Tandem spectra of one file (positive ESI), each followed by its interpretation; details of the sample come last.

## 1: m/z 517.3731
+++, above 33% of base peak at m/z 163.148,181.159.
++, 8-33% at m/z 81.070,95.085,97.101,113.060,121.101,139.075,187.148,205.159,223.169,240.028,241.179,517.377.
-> Ion formula C28H53O8+; adduct and structure open. (p = 0.99). Retention time: 1186 s.
Peak formulas, by exact mass: 517.377 C28H53O8+ precursor; 241.179 C14H25O3+; 223.169 C14H23O2+; 205.159 C14H21O+; 187.148 C14H19+; 181.159 C12H21O+; 163.148 C12H19+; 139.075 C8H11O2+; 121.101 C9H13+; 113.060 C6H9O2+; 97.101 C7H13+; 95.085 C7H11+; 81.070 C6H9+

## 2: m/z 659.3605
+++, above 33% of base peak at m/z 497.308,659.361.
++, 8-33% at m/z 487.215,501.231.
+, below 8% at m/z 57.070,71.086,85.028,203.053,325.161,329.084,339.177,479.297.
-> Ion C31H56NaO13+, likely [M+Na]+ of C31H56O13; structure open. Likely class: Saccharolipids. (p = 1.00). Retention time: 1201 s.
Peak formulas, by exact mass: 659.361 C31H56NaO13+ precursor; 501.231 C22H38NaO11+; 497.308 C25H46NaO8+; 487.215 C21H36NaO11+; 479.297 C25H44NaO7+; 339.177 C16H28NaO6+; 329.084 C12H18NaO9+; 325.161 C15H26NaO6+; 203.053 C6H12NaO6+; 85.028 C4H5O2+; 71.086 C5H11+; 57.070 C4H9+

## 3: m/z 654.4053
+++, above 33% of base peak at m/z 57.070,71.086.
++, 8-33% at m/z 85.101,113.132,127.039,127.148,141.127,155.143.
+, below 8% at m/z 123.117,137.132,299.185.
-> Ion C31H60NO13+, likely [M+NH4]+ of C31H56O13; structure open. Likely class: Saccharolipids. (p = 0.98). Retention time: 1202 s.
Peak formulas, by exact mass: 299.185 C16H27O5+; 155.143 C10H19O+; 141.127 C9H17O+; 137.132 C10H17+; 127.148 C9H19+; 127.039 C6H7O3+; 123.117 C9H15+; 113.132 C8H17+; 85.101 C6H13+; 71.086 C5H11+; 57.070 C4H9+

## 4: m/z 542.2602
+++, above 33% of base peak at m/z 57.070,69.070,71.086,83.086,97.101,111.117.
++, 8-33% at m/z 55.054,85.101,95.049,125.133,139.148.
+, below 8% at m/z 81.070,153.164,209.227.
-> Ion C27H44NO6S2+, likely [M+NH4]+ of C27H40O6S2; structure open. Another ion of the same compound would help confirm this. (p = 0.91). Retention time: 1227 s.
Peak formulas, by exact mass: 209.227 C15H29+; 153.164 C11H21+; 139.148 C10H19+; 125.133 C9H17+; 111.117 C8H15+; 97.101 C7H13+; 95.049 C6H7O+; 85.101 C6H13+; 83.086 C6H11+; 81.070 C6H9+; 71.086 C5H11+; 69.070 C5H9+; 57.070 C4H9+; 55.054 C4H7+

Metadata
Mass spectrometer: Q Exactive HF
Sample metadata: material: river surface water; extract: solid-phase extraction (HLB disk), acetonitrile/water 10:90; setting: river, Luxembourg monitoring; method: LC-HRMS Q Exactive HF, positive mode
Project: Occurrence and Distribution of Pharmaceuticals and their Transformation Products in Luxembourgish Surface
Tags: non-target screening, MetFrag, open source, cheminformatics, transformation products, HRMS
